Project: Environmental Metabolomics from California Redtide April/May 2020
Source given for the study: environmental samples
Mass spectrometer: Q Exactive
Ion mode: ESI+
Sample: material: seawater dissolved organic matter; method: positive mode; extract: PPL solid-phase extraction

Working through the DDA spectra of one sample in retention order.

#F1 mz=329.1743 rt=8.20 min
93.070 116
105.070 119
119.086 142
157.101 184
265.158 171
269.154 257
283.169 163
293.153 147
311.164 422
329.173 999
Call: The ion is C20H25O4+.
Fragment ions: m/z 93.070 C7H9+ | m/z 105.070 C8H9+ | m/z 119.086 C9H11+ | m/z 157.101 C12H13+ | m/z 265.158 C19H21O+ | m/z 269.154 C18H21O2+ | m/z 283.169 C19H23O2+ | m/z 293.153 C20H21O2+ | m/z 311.164 C20H23O3+ | m/z 329.173 C20H25O4+ precursor

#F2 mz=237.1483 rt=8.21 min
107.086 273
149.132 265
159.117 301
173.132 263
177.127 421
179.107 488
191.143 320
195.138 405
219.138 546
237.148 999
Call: Likely formula C14H20O3 ([M+H]+, ion C14H21O3+).
Fragment ions: m/z 107.086 C8H11+ | m/z 149.132 C11H17+ | m/z 159.117 C12H15+ | m/z 173.132 C13H17+ | m/z 177.127 C12H17O+ | m/z 179.107 C11H15O2+ | m/z 191.143 C13H19O+ | m/z 195.138 C12H19O2+ | m/z 219.138 C14H19O2+ | m/z 237.148 C14H21O3+ precursor

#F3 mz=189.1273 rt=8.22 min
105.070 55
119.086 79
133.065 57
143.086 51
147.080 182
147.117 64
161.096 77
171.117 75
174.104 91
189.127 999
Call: The ion is C13H17O+.
Fragment ions: m/z 105.070 C8H9+ | m/z 119.086 C9H11+ | m/z 133.065 C9H9O+ | m/z 143.086 C11H11+ | m/z 147.080 C10H11O+ | m/z 147.117 C11H15+ | m/z 161.096 C11H13O+ | m/z 171.117 C13H15+ | m/z 174.104 C12H14O+• | m/z 189.127 C13H17O+ precursor

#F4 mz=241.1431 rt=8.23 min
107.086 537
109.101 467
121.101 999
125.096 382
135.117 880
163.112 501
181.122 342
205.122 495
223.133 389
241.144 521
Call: Likely formula C13H20O4 ([M+H]+, ion C13H21O4+).
Fragment ions: m/z 107.086 C8H11+ | m/z 109.101 C8H13+ | m/z 121.101 C9H13+ | m/z 125.096 C8H13O+ | m/z 135.117 C10H15+ | m/z 163.112 C11H15O+ | m/z 181.122 C11H17O2+ | m/z 205.122 C13H17O2+ | m/z 223.133 C13H19O3+ | m/z 241.144 C13H21O4+ precursor

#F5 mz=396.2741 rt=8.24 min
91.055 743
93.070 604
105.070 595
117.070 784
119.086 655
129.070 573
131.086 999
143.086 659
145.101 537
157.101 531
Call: The ion is C22H38NO5+.
Fragment ions: m/z 91.055 C7H7+ | m/z 93.070 C7H9+ | m/z 105.070 C8H9+ | m/z 117.070 C9H9+ | m/z 119.086 C9H11+ | m/z 129.070 C10H9+ | m/z 131.086 C10H11+ | m/z 143.086 C11H11+ | m/z 145.101 C11H13+ | m/z 157.101 C12H13+

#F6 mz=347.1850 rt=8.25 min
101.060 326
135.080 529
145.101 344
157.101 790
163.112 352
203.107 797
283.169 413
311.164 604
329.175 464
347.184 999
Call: The ion is C20H27O5+.
Fragment ions: m/z 101.060 C5H9O2+ | m/z 135.080 C9H11O+ | m/z 145.101 C11H13+ | m/z 157.101 C12H13+ | m/z 163.112 C11H15O+ | m/z 203.107 C13H15O2+ | m/z 283.169 C19H23O2+ | m/z 311.164 C20H23O3+ | m/z 329.175 C20H25O4+ | m/z 347.184 C20H27O5+ precursor

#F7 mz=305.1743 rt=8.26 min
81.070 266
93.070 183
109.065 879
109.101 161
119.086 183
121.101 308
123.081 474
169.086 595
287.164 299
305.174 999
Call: The ion is C18H25O4+.
Fragment ions: m/z 81.070 C6H9+ | m/z 93.070 C7H9+ | m/z 109.065 C7H9O+ | m/z 109.101 C8H13+ | m/z 119.086 C9H11+ | m/z 121.101 C9H13+ | m/z 123.081 C8H11O+ | m/z 169.086 C9H13O3+ | m/z 287.164 C18H23O3+ | m/z 305.174 C18H25O4+ precursor

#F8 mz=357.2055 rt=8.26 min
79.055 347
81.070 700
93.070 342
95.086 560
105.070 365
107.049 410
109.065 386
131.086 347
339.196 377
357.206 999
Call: The ion is C22H29O4+.
Fragment ions: m/z 79.055 C6H7+ | m/z 81.070 C6H9+ | m/z 93.070 C7H9+ | m/z 95.086 C7H11+ | m/z 105.070 C8H9+ | m/z 107.049 C7H7O+ | m/z 109.065 C7H9O+ | m/z 131.086 C10H11+ | m/z 339.196 C22H27O3+ | m/z 357.206 C22H29O4+ precursor

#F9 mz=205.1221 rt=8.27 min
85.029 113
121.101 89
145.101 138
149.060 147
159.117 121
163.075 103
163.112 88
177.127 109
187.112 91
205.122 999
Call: The ion is C13H17O2+.
Fragment ions: m/z 85.029 C4H5O2+ | m/z 121.101 C9H13+ | m/z 145.101 C11H13+ | m/z 149.060 C9H9O2+ | m/z 159.117 C12H15+ | m/z 163.075 C10H11O2+ | m/z 163.112 C11H15O+ | m/z 177.127 C12H17O+ | m/z 187.112 C13H15O+ | m/z 205.122 C13H17O2+ precursor

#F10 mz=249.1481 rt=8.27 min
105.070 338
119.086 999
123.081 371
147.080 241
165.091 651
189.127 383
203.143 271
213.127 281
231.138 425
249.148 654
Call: Likely formula C15H20O3 ([M+H]+, ion C15H21O3+).
Fragment ions: m/z 105.070 C8H9+ | m/z 119.086 C9H11+ | m/z 123.081 C8H11O+ | m/z 147.080 C10H11O+ | m/z 165.091 C10H13O2+ | m/z 189.127 C13H17O+ | m/z 203.143 C14H19O+ | m/z 213.127 C15H17O+ | m/z 231.138 C15H19O2+ | m/z 249.148 C15H21O3+ precursor

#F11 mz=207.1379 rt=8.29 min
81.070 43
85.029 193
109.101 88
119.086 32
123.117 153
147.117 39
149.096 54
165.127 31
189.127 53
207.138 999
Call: The ion is C13H19O2+.
Fragment ions: m/z 81.070 C6H9+ | m/z 85.029 C4H5O2+ | m/z 109.101 C8H13+ | m/z 119.086 C9H11+ | m/z 123.117 C9H15+ | m/z 147.117 C11H15+ | m/z 149.096 C10H13O+ | m/z 165.127 C11H17O+ | m/z 189.127 C13H17O+ | m/z 207.138 C13H19O2+ precursor

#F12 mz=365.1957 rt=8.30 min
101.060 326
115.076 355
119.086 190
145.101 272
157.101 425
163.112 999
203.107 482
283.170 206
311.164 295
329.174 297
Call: Likely formula C20H28O6 ([M+H]+, ion C20H29O6+).
Fragment ions: m/z 101.060 C5H9O2+ | m/z 115.076 C6H11O2+ | m/z 119.086 C9H11+ | m/z 145.101 C11H13+ | m/z 157.101 C12H13+ | m/z 163.112 C11H15O+ | m/z 203.107 C13H15O2+ | m/z 283.170 C19H23O2+ | m/z 311.164 C20H23O3+ | m/z 329.174 C20H25O4+

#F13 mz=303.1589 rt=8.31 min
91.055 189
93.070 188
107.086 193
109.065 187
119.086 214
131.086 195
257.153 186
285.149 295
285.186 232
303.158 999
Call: The ion is C18H23O4+.
Fragment ions: m/z 91.055 C7H7+ | m/z 93.070 C7H9+ | m/z 107.086 C8H11+ | m/z 109.065 C7H9O+ | m/z 119.086 C9H11+ | m/z 131.086 C10H11+ | m/z 257.153 C17H21O2+ | m/z 285.149 C18H21O3+ | m/z 303.158 C18H23O4+ precursor

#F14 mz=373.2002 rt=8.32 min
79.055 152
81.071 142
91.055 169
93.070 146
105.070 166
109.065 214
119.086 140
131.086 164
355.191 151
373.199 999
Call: The ion is C22H29O5+.
Fragment ions: m/z 79.055 C6H7+ | m/z 81.071 C6H9+ | m/z 91.055 C7H7+ | m/z 93.070 C7H9+ | m/z 105.070 C8H9+ | m/z 109.065 C7H9O+ | m/z 119.086 C9H11+ | m/z 131.086 C10H11+ | m/z 355.191 C22H27O4+ | m/z 373.199 C22H29O5+ precursor

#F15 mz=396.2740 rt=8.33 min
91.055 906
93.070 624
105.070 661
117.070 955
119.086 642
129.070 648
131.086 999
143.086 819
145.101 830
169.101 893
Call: The ion is C22H38NO5+.
Fragment ions: m/z 91.055 C7H7+ | m/z 93.070 C7H9+ | m/z 105.070 C8H9+ | m/z 117.070 C9H9+ | m/z 119.086 C9H11+ | m/z 129.070 C10H9+ | m/z 131.086 C10H11+ | m/z 143.086 C11H11+ | m/z 145.101 C11H13+ | m/z 169.101 C13H13+

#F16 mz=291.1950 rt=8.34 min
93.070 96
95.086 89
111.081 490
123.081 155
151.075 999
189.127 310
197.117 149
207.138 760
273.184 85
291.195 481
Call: The ion is C18H27O3+.
Fragment ions: m/z 93.070 C7H9+ | m/z 95.086 C7H11+ | m/z 111.081 C7H11O+ | m/z 123.081 C8H11O+ | m/z 151.075 C9H11O2+ | m/z 189.127 C13H17O+ | m/z 197.117 C11H17O3+ | m/z 207.138 C13H19O2+ | m/z 273.184 C18H25O2+ | m/z 291.195 C18H27O3+ precursor

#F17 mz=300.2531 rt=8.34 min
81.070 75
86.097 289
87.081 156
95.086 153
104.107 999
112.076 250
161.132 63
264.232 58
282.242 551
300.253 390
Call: Likely formula C17H33NO3 ([M+H]+, ion C17H34NO3+).
Fragment ions: m/z 81.070 C6H9+ | m/z 86.097 C5H12N+ | m/z 87.081 C5H11O+ | m/z 95.086 C7H11+ | m/z 104.107 C5H14NO+ | m/z 112.076 C6H10NO+ | m/z 161.132 C12H17+ | m/z 264.232 C17H30NO+ | m/z 282.242 C17H32NO2+ | m/z 300.253 C17H34NO3+ precursor

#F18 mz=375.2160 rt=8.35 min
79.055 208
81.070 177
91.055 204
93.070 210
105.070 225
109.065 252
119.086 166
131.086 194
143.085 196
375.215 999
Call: Level 3: related to the [M+H]+ ion of Bufarenogin, CC12CCC(O)CC1CCC1C2C(=O)C(O)C2(C)C(c3ccc(=O)oc3)CCC12O, with -C2H2O (-42.0106 Da). So [M+H]+ of C22H30O5. The formula is firmer than the structure.
Fragment ions: m/z 79.055 C6H7+ | m/z 81.070 C6H9+ | m/z 91.055 C7H7+ | m/z 93.070 C7H9+ | m/z 105.070 C8H9+ | m/z 109.065 C7H9O+ | m/z 119.086 C9H11+ | m/z 131.086 C10H11+ | m/z 143.085 C11H11+ | m/z 375.215 C22H31O5+ precursor

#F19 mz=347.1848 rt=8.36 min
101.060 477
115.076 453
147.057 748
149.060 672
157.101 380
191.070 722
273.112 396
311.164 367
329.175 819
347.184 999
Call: The ion is C20H27O5+.
Fragment ions: m/z 101.060 C5H9O2+ | m/z 115.076 C6H11O2+ | m/z 149.060 C9H9O2+ | m/z 157.101 C12H13+ | m/z 191.070 C11H11O3+ | m/z 273.112 C16H17O4+ | m/z 311.164 C20H23O3+ | m/z 329.175 C20H25O4+ | m/z 347.184 C20H27O5+ precursor

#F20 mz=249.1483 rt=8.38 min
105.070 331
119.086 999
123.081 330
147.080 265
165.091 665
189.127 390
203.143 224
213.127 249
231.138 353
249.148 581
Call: Likely formula C15H20O3 ([M+H]+, ion C15H21O3+).
Fragment ions: m/z 105.070 C8H9+ | m/z 119.086 C9H11+ | m/z 123.081 C8H11O+ | m/z 147.080 C10H11O+ | m/z 165.091 C10H13O2+ | m/z 189.127 C13H17O+ | m/z 203.143 C14H19O+ | m/z 213.127 C15H17O+ | m/z 231.138 C15H19O2+ | m/z 249.148 C15H21O3+ precursor

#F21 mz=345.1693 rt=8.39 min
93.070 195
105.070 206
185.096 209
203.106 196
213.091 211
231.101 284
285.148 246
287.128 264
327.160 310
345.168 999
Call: The ion is C20H25O5+.
Fragment ions: m/z 93.070 C7H9+ | m/z 105.070 C8H9+ | m/z 185.096 C13H13O+ | m/z 203.106 C13H15O2+ | m/z 213.091 C14H13O2+ | m/z 231.101 C14H15O3+ | m/z 285.148 C18H21O3+ | m/z 287.128 C17H19O4+ | m/z 327.160 C20H23O4+ | m/z 345.168 C20H25O5+ precursor

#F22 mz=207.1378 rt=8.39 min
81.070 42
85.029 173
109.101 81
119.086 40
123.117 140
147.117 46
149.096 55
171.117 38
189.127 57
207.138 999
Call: The ion is C13H19O2+.
Fragment ions: m/z 81.070 C6H9+ | m/z 85.029 C4H5O2+ | m/z 109.101 C8H13+ | m/z 119.086 C9H11+ | m/z 123.117 C9H15+ | m/z 147.117 C11H15+ | m/z 149.096 C10H13O+ | m/z 171.117 C13H15+ | m/z 189.127 C13H17O+ | m/z 207.138 C13H19O2+ precursor

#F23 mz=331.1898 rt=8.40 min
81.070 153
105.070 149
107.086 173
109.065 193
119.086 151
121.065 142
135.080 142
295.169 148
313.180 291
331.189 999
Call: The ion is C20H27O4+.
Fragment ions: m/z 81.070 C6H9+ | m/z 105.070 C8H9+ | m/z 107.086 C8H11+ | m/z 109.065 C7H9O+ | m/z 119.086 C9H11+ | m/z 121.065 C8H9O+ | m/z 135.080 C9H11O+ | m/z 295.169 C20H23O2+ | m/z 313.180 C20H25O3+ | m/z 331.189 C20H27O4+ precursor

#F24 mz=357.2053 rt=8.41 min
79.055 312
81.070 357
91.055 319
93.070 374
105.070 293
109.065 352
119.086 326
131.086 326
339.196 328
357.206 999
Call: The ion is C22H29O4+.
Fragment ions: m/z 79.055 C6H7+ | m/z 81.070 C6H9+ | m/z 91.055 C7H7+ | m/z 93.070 C7H9+ | m/z 105.070 C8H9+ | m/z 109.065 C7H9O+ | m/z 119.086 C9H11+ | m/z 131.086 C10H11+ | m/z 339.196 C22H27O3+ | m/z 357.206 C22H29O4+ precursor

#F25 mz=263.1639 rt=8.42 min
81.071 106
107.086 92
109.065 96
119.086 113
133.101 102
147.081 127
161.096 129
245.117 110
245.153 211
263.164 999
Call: The ion is C16H23O3+.
Fragment ions: m/z 81.071 C6H9+ | m/z 107.086 C8H11+ | m/z 109.065 C7H9O+ | m/z 119.086 C9H11+ | m/z 133.101 C10H13+ | m/z 147.081 C10H11O+ | m/z 161.096 C11H13O+ | m/z 245.153 C16H21O2+ | m/z 263.164 C16H23O3+ precursor

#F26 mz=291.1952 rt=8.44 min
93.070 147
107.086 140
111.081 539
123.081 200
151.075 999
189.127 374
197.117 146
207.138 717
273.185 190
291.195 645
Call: The ion is C18H27O3+.
Fragment ions: m/z 93.070 C7H9+ | m/z 107.086 C8H11+ | m/z 111.081 C7H11O+ | m/z 123.081 C8H11O+ | m/z 151.075 C9H11O2+ | m/z 189.127 C13H17O+ | m/z 197.117 C11H17O3+ | m/z 207.138 C13H19O2+ | m/z 273.185 C18H25O2+ | m/z 291.195 C18H27O3+ precursor

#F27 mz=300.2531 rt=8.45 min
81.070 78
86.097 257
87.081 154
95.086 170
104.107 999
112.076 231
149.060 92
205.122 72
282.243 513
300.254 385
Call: Likely formula C17H33NO3 ([M+H]+, ion C17H34NO3+).
Fragment ions: m/z 81.070 C6H9+ | m/z 86.097 C5H12N+ | m/z 87.081 C5H11O+ | m/z 95.086 C7H11+ | m/z 104.107 C5H14NO+ | m/z 112.076 C6H10NO+ | m/z 282.243 C17H32NO2+ | m/z 300.254 C17H34NO3+ precursor

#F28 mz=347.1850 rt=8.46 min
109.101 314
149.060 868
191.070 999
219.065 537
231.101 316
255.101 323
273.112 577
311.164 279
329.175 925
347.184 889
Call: The ion is C20H27O5+.
Fragment ions: m/z 109.101 C8H13+ | m/z 149.060 C9H9O2+ | m/z 191.070 C11H11O3+ | m/z 219.065 C12H11O4+ | m/z 231.101 C14H15O3+ | m/z 273.112 C16H17O4+ | m/z 311.164 C20H23O3+ | m/z 329.175 C20H25O4+ | m/z 347.184 C20H27O5+ precursor

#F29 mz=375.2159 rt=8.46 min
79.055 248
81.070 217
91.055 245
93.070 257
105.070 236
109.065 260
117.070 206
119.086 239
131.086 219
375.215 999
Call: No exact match. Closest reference: Bufarenogin, CC12CCC(O)CC1CCC1C2C(=O)C(O)C2(C)C(c3ccc(=O)oc3)CCC12O ([M+H]+ 417.2272), shifted by -42.0106 (-C2H2O). Ion C22H31O5+, neutral C22H30O5. The scaffold is a hypothesis.
Fragment ions: m/z 79.055 C6H7+ | m/z 81.070 C6H9+ | m/z 91.055 C7H7+ | m/z 93.070 C7H9+ | m/z 105.070 C8H9+ | m/z 109.065 C7H9O+ | m/z 117.070 C9H9+ | m/z 119.086 C9H11+ | m/z 131.086 C10H11+ | m/z 375.215 C22H31O5+ precursor

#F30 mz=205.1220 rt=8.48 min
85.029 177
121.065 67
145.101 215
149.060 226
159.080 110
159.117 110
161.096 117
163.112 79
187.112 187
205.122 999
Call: The ion is C13H17O2+.
Fragment ions: m/z 85.029 C4H5O2+ | m/z 121.065 C8H9O+ | m/z 145.101 C11H13+ | m/z 149.060 C9H9O2+ | m/z 159.080 C11H11O+ | m/z 159.117 C12H15+ | m/z 161.096 C11H13O+ | m/z 163.112 C11H15O+ | m/z 187.112 C13H15O+ | m/z 205.122 C13H17O2+ precursor

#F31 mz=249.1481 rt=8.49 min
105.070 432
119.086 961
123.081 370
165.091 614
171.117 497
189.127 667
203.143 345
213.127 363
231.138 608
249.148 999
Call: The ion is C15H21O3+.
Fragment ions: m/z 105.070 C8H9+ | m/z 119.086 C9H11+ | m/z 123.081 C8H11O+ | m/z 165.091 C10H13O2+ | m/z 171.117 C13H15+ | m/z 189.127 C13H17O+ | m/z 203.143 C14H19O+ | m/z 213.127 C15H17O+ | m/z 231.138 C15H19O2+ | m/z 249.148 C15H21O3+ precursor

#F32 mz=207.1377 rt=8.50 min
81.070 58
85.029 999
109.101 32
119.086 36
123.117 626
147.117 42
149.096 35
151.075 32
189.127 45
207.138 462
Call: The ion is C13H19O2+.
Fragment ions: m/z 81.070 C6H9+ | m/z 85.029 C4H5O2+ | m/z 123.117 C9H15+ | m/z 147.117 C11H15+ | m/z 189.127 C13H17O+ | m/z 207.138 C13H19O2+ precursor

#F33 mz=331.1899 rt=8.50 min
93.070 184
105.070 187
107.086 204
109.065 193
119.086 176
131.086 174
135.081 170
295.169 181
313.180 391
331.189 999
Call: The ion is C20H27O4+.
Fragment ions: m/z 93.070 C7H9+ | m/z 105.070 C8H9+ | m/z 107.086 C8H11+ | m/z 109.065 C7H9O+ | m/z 119.086 C9H11+ | m/z 131.086 C10H11+ | m/z 135.081 C9H11O+ | m/z 295.169 C20H23O2+ | m/z 313.180 C20H25O3+ | m/z 331.189 C20H27O4+ precursor

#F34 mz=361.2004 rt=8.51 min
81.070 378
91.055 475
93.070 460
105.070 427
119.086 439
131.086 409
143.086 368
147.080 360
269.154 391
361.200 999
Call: The ion is C21H29O5+.
Fragment ions: m/z 81.070 C6H9+ | m/z 91.055 C7H7+ | m/z 93.070 C7H9+ | m/z 105.070 C8H9+ | m/z 119.086 C9H11+ | m/z 131.086 C10H11+ | m/z 143.086 C11H11+ | m/z 147.080 C10H11O+ | m/z 269.154 C18H21O2+ | m/z 361.200 C21H29O5+ precursor

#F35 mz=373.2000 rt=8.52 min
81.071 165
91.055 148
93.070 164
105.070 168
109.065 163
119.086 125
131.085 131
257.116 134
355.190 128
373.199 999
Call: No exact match. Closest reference: Canrenoic acid, CC12CCC(=O)C=C1C=CC1C2CCC2(C)C1CCC2(O)CCC(=O)O ([M+H]+ 359.2217), shifted by +13.9793 (+O -H2). Ion C22H29O5+, neutral C22H28O5. The scaffold is a hypothesis.
Fragment ions: m/z 81.071 C6H9+ | m/z 91.055 C7H7+ | m/z 93.070 C7H9+ | m/z 105.070 C8H9+ | m/z 109.065 C7H9O+ | m/z 119.086 C9H11+ | m/z 131.085 C10H11+ | m/z 373.199 C22H29O5+ precursor

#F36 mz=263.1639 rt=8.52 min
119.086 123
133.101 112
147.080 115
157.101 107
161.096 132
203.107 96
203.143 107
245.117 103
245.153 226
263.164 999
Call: The ion is C16H23O3+.
Fragment ions: m/z 119.086 C9H11+ | m/z 133.101 C10H13+ | m/z 147.080 C10H11O+ | m/z 157.101 C12H13+ | m/z 161.096 C11H13O+ | m/z 203.107 C13H15O2+ | m/z 203.143 C14H19O+ | m/z 245.153 C16H21O2+ | m/z 263.164 C16H23O3+ precursor

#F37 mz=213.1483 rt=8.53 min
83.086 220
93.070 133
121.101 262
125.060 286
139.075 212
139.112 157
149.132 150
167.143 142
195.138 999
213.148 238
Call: Likely formula C12H20O3 ([M+H]+, ion C12H21O3+).
Fragment ions: m/z 83.086 C6H11+ | m/z 93.070 C7H9+ | m/z 121.101 C9H13+ | m/z 125.060 C7H9O2+ | m/z 139.075 C8H11O2+ | m/z 139.112 C9H15O+ | m/z 149.132 C11H17+ | m/z 167.143 C11H19O+ | m/z 195.138 C12H19O2+ | m/z 213.148 C12H21O3+ precursor

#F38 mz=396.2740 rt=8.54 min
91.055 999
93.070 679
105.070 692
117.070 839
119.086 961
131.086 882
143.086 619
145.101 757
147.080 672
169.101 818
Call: The ion is C22H38NO5+.
Fragment ions: m/z 91.055 C7H7+ | m/z 93.070 C7H9+ | m/z 105.070 C8H9+ | m/z 117.070 C9H9+ | m/z 119.086 C9H11+ | m/z 131.086 C10H11+ | m/z 143.086 C11H11+ | m/z 145.101 C11H13+ | m/z 147.080 C10H11O+ | m/z 169.101 C13H13+
